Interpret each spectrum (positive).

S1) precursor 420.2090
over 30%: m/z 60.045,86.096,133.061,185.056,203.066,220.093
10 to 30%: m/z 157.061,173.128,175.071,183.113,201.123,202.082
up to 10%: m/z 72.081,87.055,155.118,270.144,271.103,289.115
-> Likely formula C16H29N5O8 ([M+H]+, ion C16H30N5O8+). RT = 1.4 min.
Peak formulas, by exact mass: 289.115 C10H17N4O6+ loss of C6H13NO2; 271.103 C10H15N4O5+ loss of C6H15NO3; 270.144 C12H20N3O4+ loss of C4H10N2O4; 220.093 C7H14N3O5+; 203.066 C7H11N2O5+; 202.082 C7H12N3O4+; 201.123 C9H17N2O3+; 185.056 C7H9N2O4+; 183.113 C9H15N2O2+; 175.071 C6H11N2O4+; 173.128 C8H17N2O2+; 157.061 C6H9N2O3+; 155.118 C8H15N2O+; 133.061 C4H9N2O3+; 87.055 C3H7N2O+; 86.096 C5H12N+; 72.081 C4H10N+; 60.045 C2H6NO+
Chance of each structure for C16H29N5O8 [M+H]+: CC(C)CC(N)C(=O)NC(CO)C(=O)NC(CO)C(=O)NC(CC(N)=O)C(=O)O (in silico) (0.15); CCC(C)C(N)C(=O)NC(CO)C(=O)NC(CO)C(=O)NC(CC(N)=O)C(=O)O (in silico) (0.03); something else (0.82)

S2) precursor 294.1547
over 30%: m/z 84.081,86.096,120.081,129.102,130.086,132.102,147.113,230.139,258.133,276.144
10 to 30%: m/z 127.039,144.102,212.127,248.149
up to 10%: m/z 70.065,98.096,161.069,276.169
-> Likely formula C12H23NO7 ([M+H]+, ion C12H24NO7+). RT = 1.4 min.
Peak formulas, by exact mass: 276.144 C12H22NO6+ loss of H2O; 258.133 C12H20NO5+ loss of 2 H2O; 248.149 C11H22NO5+ loss of CH2O2; 230.139 C11H20NO4+ loss of CH2O2 + H2O; 212.127 C11H18NO3+ loss of CH6O4; 144.102 C7H14NO2+ loss of C5H10O5; 132.102 C6H14NO2+ loss of C6H10O5; 130.086 C6H12NO2+ loss of C6H12O5; 127.039 C6H7O3+ loss of C6H17NO4; 120.081 C8H10N+ loss of C4H14O7; 98.096 C6H12N+ loss of C6H12O7; 86.096 C5H12N+; 84.081 C5H10N+; 70.065 C4H8N+
Chance of each structure for C12H23NO7 [M+H]+: CC(C)(C)C(N)C(=O)OCC(=O)C(O)C(O)C(O)CO (0.07); CC(C)CC(NCC(=O)C(O)C(O)C(O)CO)C(=O)O (0.06); something else (0.87)

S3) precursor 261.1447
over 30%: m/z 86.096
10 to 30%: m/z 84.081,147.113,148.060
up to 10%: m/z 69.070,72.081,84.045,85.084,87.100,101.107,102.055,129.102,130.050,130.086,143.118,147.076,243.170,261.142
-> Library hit: Leu-Glu; C11H20N2O5; [M+H]+; CC(C)CC(N)C(=O)NC(CCC(=O)O)C(=O)O. Stereochemistry is not determined. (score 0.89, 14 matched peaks). RT = 1.4 min.
Peak formulas, by exact mass: 261.142 precursor; 148.060 C5H10NO4+ loss of C6H11NO; 147.113 C6H15N2O2+ loss of C5H6O3; 147.076 C5H11N2O3+ loss of C6H10O2; 143.118 C7H15N2O+ loss of C4H6O4; 130.086 C6H12NO2+ loss of C5H9NO3; 130.050 C5H8NO3+ loss of C6H13NO2; 129.102 C6H13N2O+ loss of C5H8O4; 102.055 C4H8NO2+ loss of C7H13NO3; 86.096 C5H12N+ loss of C6H9NO5; 84.081 C5H10N+ loss of C6H11NO5; 84.045 C4H6NO+ loss of C7H15NO4; 72.081 C4H10N+ loss of C7H11NO5; 69.070 C5H9+ loss of C6H12N2O5

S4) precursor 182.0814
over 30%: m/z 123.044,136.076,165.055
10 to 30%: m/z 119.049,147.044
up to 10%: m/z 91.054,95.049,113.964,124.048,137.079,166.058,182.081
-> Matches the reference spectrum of Tyrosine. Formula C9H11NO3, ion [M+H]+, structure NC(Cc1ccc(O)cc1)C(=O)O. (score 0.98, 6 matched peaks). RT = 1.4 min.
Peak formulas, by exact mass: 182.081 precursor; 165.055 C9H9O3+ loss of NH3; 147.044 C9H7O2+ loss of H2O + NH3; 136.076 C8H10NO+ loss of CH2O2; 123.044 C7H7O2+ loss of C2H5NO; 119.049 C8H7O+ loss of CH5NO2; 95.049 C6H7O+ loss of C3H5NO2; 91.054 C7H7+ loss of C2H5NO3

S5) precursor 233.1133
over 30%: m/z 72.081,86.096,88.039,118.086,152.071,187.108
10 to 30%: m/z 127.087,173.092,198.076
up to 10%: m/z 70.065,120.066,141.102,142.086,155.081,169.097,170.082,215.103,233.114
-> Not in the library, but it fragments like aspartylleucine (CC(C)CC(NC(=O)C(N)CC(=O)O)C(=O)O) offset by -14.0157 = -CH2. Formula C9H16N2O5, [M+H]+. Reads as one CH2 fewer (demethylated form or lower homolog). The scaffold is a hypothesis. RT = 1.4 min.
Peak formulas, by exact mass: 233.114 precursor; 215.103 C9H15N2O4+ loss of H2O; 198.076 C9H12NO4+ loss of H2O + NH3; 187.108 C8H15N2O3+ loss of CH2O2; 173.092 C7H13N2O3+ loss of C2H4O2; 170.082 C8H12NO3+ loss of CH5NO2; 169.097 C8H13N2O2+ loss of CH2O2 + H2O; 155.081 C7H11N2O2+ loss of C2H6O3; 152.071 C8H10NO2+ loss of CH7NO3; 142.086 C7H12NO2+ loss of C2H5NO3; 141.102 C7H13N2O+ loss of C2H4O4; 127.087 C6H11N2O+ loss of C3H6O4; 118.086 C5H12NO2+ loss of C4H5NO3; 88.039 C3H6NO2+ loss of C6H11NO3; 86.096 C5H12N+ loss of C4H5NO5; 72.081 C4H10N+ loss of C5H7NO5; 70.065 C4H8N+ loss of C5H9NO5

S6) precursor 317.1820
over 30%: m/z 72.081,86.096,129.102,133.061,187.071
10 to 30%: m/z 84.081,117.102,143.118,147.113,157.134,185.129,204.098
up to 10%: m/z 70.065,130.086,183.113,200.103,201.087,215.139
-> Likely formula C13H24N4O5 ([M+H]+, ion C13H25N4O5+). RT = 1.5 min.
Peak formulas, by exact mass: 215.139 C10H19N2O3+ loss of C3H6N2O2; 204.098 C7H14N3O4+ loss of C6H11NO; 201.087 C8H13N2O4+ loss of C5H12N2O; 200.103 C8H14N3O3+ loss of C5H11NO2; 187.071 C7H11N2O4+ loss of C6H14N2O; 185.129 C9H17N2O2+ loss of C4H8N2O3; 183.113 C9H15N2O2+ loss of C4H10N2O3; 157.134 C8H17N2O+ loss of C5H8N2O4; 147.113 C6H15N2O2+ loss of C7H10N2O3; 143.118 C7H15N2O+ loss of C6H10N2O4; 133.061 C4H9N2O3+ loss of C9H16N2O2; 130.086 C6H12NO2+ loss of C7H13N3O3; 129.102 C6H13N2O+ loss of C7H12N2O4; 117.102 C5H13N2O+; 86.096 C5H12N+; 84.081 C5H10N+; 72.081 C4H10N+; 70.065 C4H8N+

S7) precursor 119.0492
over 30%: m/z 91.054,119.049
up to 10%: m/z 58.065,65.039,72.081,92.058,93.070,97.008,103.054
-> The ion is C8H7O+. May be an in-source fragment. RT = 1.5 min.
Peak formulas, by exact mass: 119.049 precursor; 91.054 C7H7+ loss of CO; 65.039 C5H5+ loss of C3H2O

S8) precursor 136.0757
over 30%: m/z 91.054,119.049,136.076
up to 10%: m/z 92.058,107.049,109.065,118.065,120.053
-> The ion is C8H10NO+. May be an in-source fragment. RT = 1.5 min.
Peak formulas, by exact mass: 136.076 precursor; 119.049 C8H7O+ loss of NH3; 118.065 C8H8N+ loss of H2O; 91.054 C7H7+ loss of CH3NO

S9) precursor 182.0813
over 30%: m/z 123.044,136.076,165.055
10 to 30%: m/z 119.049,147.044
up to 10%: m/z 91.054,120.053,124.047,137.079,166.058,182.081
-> C9H11NO3, seen as [M+H]+. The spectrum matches Tyrosine, NC(Cc1ccc(O)cc1)C(=O)O (MSI level 2). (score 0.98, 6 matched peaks). RT = 1.5 min.
Peak formulas, by exact mass: 182.081 precursor; 165.055 C9H9O3+ loss of NH3; 147.044 C9H7O2+ loss of H2O + NH3; 136.076 C8H10NO+ loss of CH2O2; 123.044 C7H7O2+ loss of C2H5NO; 119.049 C8H7O+ loss of CH5NO2; 91.054 C7H7+ loss of C2H5NO3

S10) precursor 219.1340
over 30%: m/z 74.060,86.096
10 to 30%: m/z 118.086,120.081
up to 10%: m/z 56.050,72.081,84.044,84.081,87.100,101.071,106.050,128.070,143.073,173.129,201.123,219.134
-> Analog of Thr-Ile (CCC(C)C(NC(=O)C(N)C(C)O)C(=O)O); mass difference -14.0157, -CH2. Formula C9H18N2O4, [M+H]+. Probably one CH2 fewer (demethylated form or lower homolog); the site is not known. The link is tentative. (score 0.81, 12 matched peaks). RT = 1.5 min.
Peak formulas, by exact mass: 219.134 precursor; 201.123 C9H17N2O3+ loss of H2O; 173.129 C8H17N2O2+ loss of CH2O2; 120.081 C8H10N+ loss of CH9NO4; 118.086 C5H12NO2+ loss of C4H7NO2; 106.050 C3H8NO3+ loss of C6H11NO; 101.071 C4H9N2O+ loss of C5H10O3; 86.096 C5H12N+ loss of C4H7NO4; 84.081 C5H10N+ loss of C4H9NO4; 84.044 C4H6NO+ loss of C5H13NO3; 74.060 C3H8NO+ loss of C6H11NO3; 72.081 C4H10N+ loss of C5H9NO4; 56.050 C3H6N+ loss of C6H13NO4

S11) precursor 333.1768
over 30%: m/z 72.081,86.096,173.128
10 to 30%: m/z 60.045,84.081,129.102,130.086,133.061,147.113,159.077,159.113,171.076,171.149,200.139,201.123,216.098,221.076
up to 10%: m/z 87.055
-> Likely formula C13H24N4O6 ([M+H]+, ion C13H25N4O6+). Likely class: Polypeptides. RT = 1.6 min.
Peak formulas, by exact mass: 221.076 C7H13N2O6+ loss of C6H12N2; 216.098 C8H14N3O4+ loss of C5H11NO2; 201.123 C9H17N2O3+ loss of C4H8N2O3; 200.139 C9H18N3O2+ loss of C4H7NO4; 173.128 C8H17N2O2+ loss of C5H8N2O4; 171.149 C9H19N2O+ loss of C4H6N2O5; 171.076 C7H11N2O3+ loss of C6H14N2O3; 159.113 C7H15N2O2+ loss of C6H10N2O4; 159.077 C6H11N2O3+ loss of C7H14N2O3; 147.113 C6H15N2O2+ loss of C7H10N2O4; 133.061 C4H9N2O3+; 130.086 C6H12NO2+; 129.102 C6H13N2O+; 87.055 C3H7N2O+; 86.096 C5H12N+; 84.081 C5H10N+; 72.081 C4H10N+; 60.045 C2H6NO+

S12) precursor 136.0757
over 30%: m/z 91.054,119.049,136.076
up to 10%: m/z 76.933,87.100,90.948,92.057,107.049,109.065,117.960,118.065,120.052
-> The ion is C8H10NO+. May be an in-source fragment. RT = 1.6 min.
Peak formulas, by exact mass: 136.076 precursor; 119.049 C8H7O+ loss of NH3; 118.065 C8H8N+ loss of H2O; 91.054 C7H7+ loss of CH3NO

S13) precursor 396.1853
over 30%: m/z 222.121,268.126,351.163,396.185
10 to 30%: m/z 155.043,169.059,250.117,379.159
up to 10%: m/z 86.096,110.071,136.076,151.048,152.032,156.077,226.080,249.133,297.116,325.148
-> Likely formula C15H27N5O6 ([M+Na]+, ion C15H27N5NaO6+). Likely class: Polypeptides. RT = 1.6 min.
Peak formulas, by exact mass: 396.185 precursor; 379.159 C15H24N4NaO6+ loss of NH3; 351.163 C14H24N4NaO5+ loss of CH3NO; 325.148 C12H22N4NaO5+ loss of C3H5NO; 297.116 C10H18N4NaO5+ loss of C5H9NO; 268.126 C10H19N3NaO4+ loss of C5H8N2O2; 250.117 C10H17N3NaO3+ loss of C5H10N2O3; 226.080 C7H13N3NaO4+ loss of C8H14N2O2; 222.121 C9H17N3NaO2+ loss of C6H10N2O4; 169.059 C5H10N2NaO3+; 156.077 C6H10N3O2+; 155.043 C4H8N2NaO3+; 152.032 C5H7NNaO3+; 151.048 C5H8N2NaO2+; 136.076 C8H10NO+; 110.071 C5H8N3+; 86.096 C5H12N+

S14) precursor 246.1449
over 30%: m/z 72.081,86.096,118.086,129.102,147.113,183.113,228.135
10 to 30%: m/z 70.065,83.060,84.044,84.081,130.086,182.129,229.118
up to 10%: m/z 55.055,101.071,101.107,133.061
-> Likely formula C10H19N3O4 ([M+H]+, ion C10H20N3O4+). Likely class: Carboxylic acids and derivatives. RT = 1.6 min.
Peak formulas, by exact mass: 229.118 C10H17N2O4+ loss of NH3; 228.135 C10H18N3O3+ loss of H2O; 183.113 C9H15N2O2+ loss of CH5NO2; 182.129 C9H16N3O+ loss of CH2O2 + H2O; 147.113 C6H15N2O2+ loss of C4H5NO2; 130.086 C6H12NO2+ loss of C4H8N2O2; 129.102 C6H13N2O+ loss of C4H7NO3; 118.086 C5H12NO2+ loss of C5H8N2O2; 101.107 C5H13N2+ loss of C5H7NO4; 101.071 C4H9N2O+ loss of C6H11NO3; 86.096 C5H12N+ loss of C5H8N2O4; 84.081 C5H10N+ loss of C5H10N2O4; 84.044 C4H6NO+ loss of C6H14N2O3; 83.060 C4H7N2+ loss of C6H13NO4; 72.081 C4H10N+ loss of C6H10N2O4; 70.065 C4H8N+ loss of C6H12N2O4

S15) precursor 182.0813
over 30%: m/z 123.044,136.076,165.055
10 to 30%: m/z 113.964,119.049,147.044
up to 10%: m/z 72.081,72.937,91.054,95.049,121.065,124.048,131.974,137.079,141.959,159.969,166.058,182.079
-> [M+H]+ of Tyrosine (C9H11NO3); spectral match. NC(Cc1ccc(O)cc1)C(=O)O. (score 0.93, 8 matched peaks). RT = 1.6 min.
Peak formulas, by exact mass: 182.079 precursor; 165.055 C9H9O3+ loss of NH3; 147.044 C9H7O2+ loss of H2O + NH3; 136.076 C8H10NO+ loss of CH2O2; 123.044 C7H7O2+ loss of C2H5NO; 121.065 C8H9O+ loss of CH3NO2; 119.049 C8H7O+ loss of CH5NO2; 95.049 C6H7O+ loss of C3H5NO2; 91.054 C7H7+ loss of C2H5NO3

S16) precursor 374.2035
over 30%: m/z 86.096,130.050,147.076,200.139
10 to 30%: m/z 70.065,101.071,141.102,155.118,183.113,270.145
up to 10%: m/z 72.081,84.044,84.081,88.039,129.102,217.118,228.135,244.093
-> Likely formula C15H27N5O6 ([M+H]+, ion C15H28N5O6+). Likely class: Polypeptides. RT = 1.6 min.
Peak formulas, by exact mass: 270.145 C12H20N3O4+ loss of C3H8N2O2; 244.093 C9H14N3O5+ loss of C6H14N2O; 228.135 C10H18N3O3+ loss of C5H10N2O3; 217.118 C9H17N2O4+ loss of C6H11N3O2; 200.139 C9H18N3O2+ loss of C6H10N2O4; 183.113 C9H15N2O2+ loss of C6H13N3O4; 155.118 C8H15N2O+; 147.076 C5H11N2O3+; 141.102 C7H13N2O+; 130.050 C5H8NO3+; 129.102 C6H13N2O+; 101.071 C4H9N2O+; 88.039 C3H6NO2+; 86.096 C5H12N+; 84.081 C5H10N+; 84.044 C4H6NO+; 72.081 C4H10N+; 70.065 C4H8N+
Chance of each structure for C15H27N5O6 [M+H]+: Asn-Leu-Gln, CC(C)CC(NC(=O)C(N)CC(N)=O)C(=O)NC(CCC(N)=O)C(=O)O (0.05); Asn-Ile-Gln, CCC(C)C(NC(=O)C(N)CC(N)=O)C(=O)NC(CCC(N)=O)C(=O)O (0.05); something else (0.90)

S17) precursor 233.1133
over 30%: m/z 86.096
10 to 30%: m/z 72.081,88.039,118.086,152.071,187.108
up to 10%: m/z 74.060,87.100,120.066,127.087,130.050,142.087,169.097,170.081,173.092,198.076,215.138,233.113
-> Likely formula C9H16N2O5 ([M+H]+, ion C9H17N2O5+). RT = 1.7 min.
Peak formulas, by exact mass: 233.113 precursor; 198.076 C9H12NO4+ loss of H2O + NH3; 187.108 C8H15N2O3+ loss of CH2O2; 173.092 C7H13N2O3+ loss of C2H4O2; 152.071 C8H10NO2+ loss of CH7NO3; 127.087 C6H11N2O+ loss of C3H6O4; 120.066 C4H10NO3+ loss of C5H7NO2; 118.086 C5H12NO2+ loss of C4H5NO3; 88.039 C3H6NO2+ loss of C6H11NO3; 86.096 C5H12N+ loss of C4H5NO5; 72.081 C4H10N+ loss of C5H7NO5
Chance of each structure for C9H16N2O5 [M+H]+: Aspartyl-Valine, CC(C)C(NC(=O)C(N)CC(=O)O)C(=O)O (0.18); something else (0.82)

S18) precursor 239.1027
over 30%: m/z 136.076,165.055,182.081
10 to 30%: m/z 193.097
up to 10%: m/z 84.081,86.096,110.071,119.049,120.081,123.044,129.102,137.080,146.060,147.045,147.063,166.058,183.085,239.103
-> [M+H]+, C11H14N2O4, NCC(O)=NC(Cc1ccc(O)cc1)C(=O)O, Gly-Tyr [level 2]. Compound class: Carboxylic acids and derivatives. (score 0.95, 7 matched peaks). RT = 1.7 min.
Peak formulas, by exact mass: 239.103 precursor; 193.097 C10H13N2O2+ loss of CH2O2; 182.081 C9H12NO3+ loss of C2H3NO; 165.055 C9H9O3+ (piece *C(Cc1ccc(O)cc1)C(=O)O); 147.045 C9H7O2+ loss of C2H8N2O2; 136.076 C8H10NO+ tyrosine immonium; 123.044 C7H7O2+ loss of C4H8N2O2; 119.049 C8H7O+ loss of C3H8N2O3

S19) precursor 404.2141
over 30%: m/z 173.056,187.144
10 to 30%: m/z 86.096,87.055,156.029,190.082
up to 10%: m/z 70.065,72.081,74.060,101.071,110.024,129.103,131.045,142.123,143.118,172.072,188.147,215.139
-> Likely formula C16H29N5O7 ([M+H]+, ion C16H30N5O7+). Likely class: Polypeptides. RT = 1.7 min.
Peak formulas, by exact mass: 215.139 C10H19N2O3+ loss of C6H11N3O4; 190.082 C6H12N3O4+; 187.144 C9H19N2O2+; 173.056 C6H9N2O4+; 172.072 C6H10N3O3+; 156.029 C6H6NO4+; 143.118 C7H15N2O+; 101.071 C4H9N2O+; 87.055 C3H7N2O+; 86.096 C5H12N+; 74.060 C3H8NO+; 72.081 C4H10N+; 70.065 C4H8N+
Chance of each structure for C16H29N5O7 [M+H]+: CC(C)CC(NC(=O)C(N)C(C)O)C(=O)NC(CC(N)=O)C(=O)NCC(=O)O (in silico) (0.08); CCC(C)C(NC(=O)C(N)C(C)O)C(=O)NC(CC(N)=O)C(=O)NCC(=O)O (in silico) (0.04); something else (0.88)

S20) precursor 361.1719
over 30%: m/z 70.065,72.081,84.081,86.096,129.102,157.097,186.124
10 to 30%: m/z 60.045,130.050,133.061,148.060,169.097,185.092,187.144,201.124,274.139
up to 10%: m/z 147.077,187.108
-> Likely formula C14H24N4O7 ([M+H]+, ion C14H25N4O7+). RT = 1.7 min.
Peak formulas, by exact mass: 274.139 C11H20N3O5+ loss of C3H5NO2; 201.124 C9H17N2O3+ loss of C5H8N2O4; 187.144 C9H19N2O2+ loss of C5H6N2O5; 187.108 C8H15N2O3+ loss of C6H10N2O4; 186.124 C8H16N3O2+ loss of C6H9NO5; 185.092 C8H13N2O3+ loss of C6H12N2O4; 169.097 C8H13N2O2+ loss of C6H12N2O5; 157.097 C7H13N2O2+; 148.060 C5H10NO4+; 147.077 C5H11N2O3+; 133.061 C4H9N2O3+; 130.050 C5H8NO3+; 129.102 C6H13N2O+; 86.096 C5H12N+; 84.081 C5H10N+; 72.081 C4H10N+; 70.065 C4H8N+; 60.045 C2H6NO+

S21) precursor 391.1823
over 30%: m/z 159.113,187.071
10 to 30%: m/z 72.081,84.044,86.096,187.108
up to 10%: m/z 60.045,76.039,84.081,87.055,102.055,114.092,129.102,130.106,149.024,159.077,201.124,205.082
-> Likely formula C15H26N4O8 ([M+H]+, ion C15H27N4O8+). Likely class: Polypeptides. RT = 1.7 min.
Peak formulas, by exact mass: 205.082 C7H13N2O5+ loss of C8H14N2O3; 187.108 C8H15N2O3+; 187.071 C7H11N2O4+; 159.113 C7H15N2O2+; 159.077 C6H11N2O3+; 149.024 C8H5O3+; 129.102 C6H13N2O+; 102.055 C4H8NO2+; 87.055 C3H7N2O+; 86.096 C5H12N+; 84.081 C5H10N+; 84.044 C4H6NO+; 76.039 C2H6NO2+; 72.081 C4H10N+
Chance of each structure for C15H26N4O8 [M+H]+: CC(C)C(NC(=O)C(N)CO)C(=O)NC(CCC(=O)O)C(=O)NCC(=O)O (in silico) (0.18); AS-I toxin, CC(C)C(NC(=O)C(N)CO)C(=O)NCC(=O)NC(CCC(=O)O)C(=O)O (0.03); something else (0.79)

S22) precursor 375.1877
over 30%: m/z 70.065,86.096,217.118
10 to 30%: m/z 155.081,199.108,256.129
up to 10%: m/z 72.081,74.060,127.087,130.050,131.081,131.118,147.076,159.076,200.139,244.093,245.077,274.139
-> Likely formula C15H26N4O7 ([M+H]+, ion C15H27N4O7+). Likely class: Polypeptides. RT = 1.7 min.
Peak formulas, by exact mass: 274.139 C11H20N3O5+ loss of C4H7NO2; 256.129 C11H18N3O4+ loss of C4H9NO3; 245.077 C9H13N2O6+ loss of C6H14N2O; 244.093 C9H14N3O5+ loss of C6H13NO2; 217.118 C9H17N2O4+ loss of C6H10N2O3; 200.139 C9H18N3O2+ loss of C6H9NO5; 199.108 C9H15N2O3+ loss of C6H12N2O4; 159.076 C6H11N2O3+; 155.081 C7H11N2O2+; 147.076 C5H11N2O3+; 131.118 C6H15N2O+; 131.081 C5H11N2O2+; 130.050 C5H8NO3+; 127.087 C6H11N2O+; 86.096 C5H12N+; 74.060 C3H8NO+; 72.081 C4H10N+; 70.065 C4H8N+

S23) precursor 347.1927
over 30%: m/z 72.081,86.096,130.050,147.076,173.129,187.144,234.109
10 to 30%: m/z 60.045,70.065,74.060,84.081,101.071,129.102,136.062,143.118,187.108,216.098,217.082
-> Likely formula C14H26N4O6 ([M+H]+, ion C14H27N4O6+). Likely class: Polypeptides. RT = 1.7 min.
Peak formulas, by exact mass: 234.109 C8H16N3O5+ loss of C6H11NO; 217.082 C8H13N2O5+ loss of C6H14N2O; 216.098 C8H14N3O4+ loss of C6H13NO2; 187.144 C9H19N2O2+ loss of C5H8N2O4; 187.108 C8H15N2O3+ loss of C6H12N2O3; 173.129 C8H17N2O2+ loss of C6H10N2O4; 147.076 C5H11N2O3+; 143.118 C7H15N2O+; 130.050 C5H8NO3+; 129.102 C6H13N2O+; 101.071 C4H9N2O+; 86.096 C5H12N+; 84.081 C5H10N+; 74.060 C3H8NO+; 72.081 C4H10N+; 70.065 C4H8N+; 60.045 C2H6NO+

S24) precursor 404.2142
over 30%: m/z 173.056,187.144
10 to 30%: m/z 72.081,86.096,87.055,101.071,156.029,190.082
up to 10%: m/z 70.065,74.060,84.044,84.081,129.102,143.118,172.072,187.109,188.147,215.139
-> Likely formula C16H29N5O7 ([M+H]+, ion C16H30N5O7+). RT = 1.8 min.
Peak formulas, by exact mass: 215.139 C10H19N2O3+ loss of C6H11N3O4; 190.082 C6H12N3O4+; 187.144 C9H19N2O2+; 173.056 C6H9N2O4+; 172.072 C6H10N3O3+; 156.029 C6H6NO4+; 143.118 C7H15N2O+; 129.102 C6H13N2O+; 101.071 C4H9N2O+; 87.055 C3H7N2O+; 86.096 C5H12N+; 74.060 C3H8NO+; 72.081 C4H10N+; 70.065 C4H8N+
Chance of each structure for C16H29N5O7 [M+H]+: CC(C)CC(NC(=O)C(N)C(C)O)C(=O)NC(CC(N)=O)C(=O)NCC(=O)O (in silico) (0.08); CCC(C)C(NC(=O)C(N)C(C)O)C(=O)NC(CC(N)=O)C(=O)NCC(=O)O (in silico) (0.04); something else (0.88)

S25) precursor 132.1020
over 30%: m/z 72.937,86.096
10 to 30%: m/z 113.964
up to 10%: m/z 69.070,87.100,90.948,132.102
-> The ion is C6H14NO2+. Likely class: Carboxylic acids and derivatives. May be an in-source fragment. RT = 1.8 min.
Peak formulas, by exact mass: 132.102 precursor; 86.096 C5H12N+ loss of CH2O2

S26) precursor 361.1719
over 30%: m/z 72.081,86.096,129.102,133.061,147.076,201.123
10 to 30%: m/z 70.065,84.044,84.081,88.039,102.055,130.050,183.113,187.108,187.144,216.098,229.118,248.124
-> Likely formula C14H24N4O7 ([M+H]+, ion C14H25N4O7+). RT = 1.8 min.
Peak formulas, by exact mass: 248.124 C9H18N3O5+ loss of C5H7NO2; 229.118 C10H17N2O4+ loss of C4H8N2O3; 216.098 C8H14N3O4+ loss of C6H11NO3; 201.123 C9H17N2O3+ loss of C5H8N2O4; 187.144 C9H19N2O2+ loss of C5H6N2O5; 187.108 C8H15N2O3+ loss of C6H10N2O4; 183.113 C9H15N2O2+ loss of C5H10N2O5; 147.076 C5H11N2O3+; 133.061 C4H9N2O3+; 130.050 C5H8NO3+; 129.102 C6H13N2O+; 102.055 C4H8NO2+; 88.039 C3H6NO2+; 86.096 C5H12N+; 84.081 C5H10N+; 84.044 C4H6NO+; 72.081 C4H10N+; 70.065 C4H8N+

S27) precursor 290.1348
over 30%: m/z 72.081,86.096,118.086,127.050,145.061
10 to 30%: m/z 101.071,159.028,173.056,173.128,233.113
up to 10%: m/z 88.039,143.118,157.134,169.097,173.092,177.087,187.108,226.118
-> Likely formula C11H19N3O6 ([M+H]+, ion C11H20N3O6+). RT = 1.8 min.
Peak formulas, by exact mass: 233.113 C9H17N2O5+ loss of C2H3NO; 226.118 C10H16N3O3+ loss of CH2O2 + H2O; 187.108 C8H15N2O3+ loss of C3H5NO3; 177.087 C6H13N2O4+ loss of C5H7NO2; 173.128 C8H17N2O2+ loss of C3H3NO4; 173.092 C7H13N2O3+ loss of C4H7NO3; 173.056 C6H9N2O4+ loss of C5H11NO2; 169.097 C8H13N2O2+ loss of C3H7NO4; 159.028 C4H5N3O4+•; 157.134 C8H17N2O+ loss of C3H3NO5; 145.061 C5H9N2O3+ loss of C6H11NO3; 143.118 C7H15N2O+ loss of C4H5NO5; 127.050 C5H7N2O2+ loss of C6H13NO4; 118.086 C5H12NO2+ loss of C6H8N2O4; 101.071 C4H9N2O+ loss of C7H11NO5; 88.039 C3H6NO2+; 86.096 C5H12N+; 72.081 C4H10N+
Chance of each structure for C11H19N3O6 [M+H]+: Gly-Asp-Val, CC(C)C(NC(=O)C(CC(=O)O)NC(=O)CN)C(=O)O (0.47); something else (0.53)

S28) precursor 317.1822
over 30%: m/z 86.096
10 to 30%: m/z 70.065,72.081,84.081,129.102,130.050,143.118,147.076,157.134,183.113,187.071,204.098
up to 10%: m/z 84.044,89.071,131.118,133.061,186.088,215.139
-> Likely formula C13H24N4O5 ([M+H]+, ion C13H25N4O5+). RT = 1.8 min.
Peak formulas, by exact mass: 215.139 C10H19N2O3+ loss of C3H6N2O2; 204.098 C7H14N3O4+ loss of C6H11NO; 187.071 C7H11N2O4+ loss of C6H14N2O; 186.088 C7H12N3O3+ loss of C6H13NO2; 183.113 C9H15N2O2+ loss of C4H10N2O3; 157.134 C8H17N2O+ loss of C5H8N2O4; 147.076 C5H11N2O3+ loss of C8H14N2O2; 143.118 C7H15N2O+ loss of C6H10N2O4; 133.061 C4H9N2O3+ loss of C9H16N2O2; 131.118 C6H15N2O+ loss of C7H10N2O4; 130.050 C5H8NO3+ loss of C8H17N3O2; 129.102 C6H13N2O+ loss of C7H12N2O4; 89.071 C3H9N2O+; 86.096 C5H12N+; 84.081 C5H10N+; 84.044 C4H6NO+; 72.081 C4H10N+; 70.065 C4H8N+

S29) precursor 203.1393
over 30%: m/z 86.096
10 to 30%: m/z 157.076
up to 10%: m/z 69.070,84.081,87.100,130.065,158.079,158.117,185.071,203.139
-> Likely formula C9H18N2O3 ([M+H]+, ion C9H19N2O3+). Likely class: Carboxylic acids and derivatives. RT = 1.8 min.
Peak formulas, by exact mass: 203.139 precursor; 86.096 C5H12N+ loss of C4H7NO3
Chance of each structure for C9H18N2O3 [M+H]+: Ala-Ile, CCC(C)C(NC(=O)C(C)N)C(=O)O (0.23); Ala-Leu, CC(C)CC(NC(=O)C(C)N)C(=O)O (0.04); something else (0.73)

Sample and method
Species named by the depositors: Mammalia
MS platform: Q Exactive
Method: LC-MS/MS, Q Exactive, DDA
Extract: 50% methanol
Material: in vitro digested food
Title: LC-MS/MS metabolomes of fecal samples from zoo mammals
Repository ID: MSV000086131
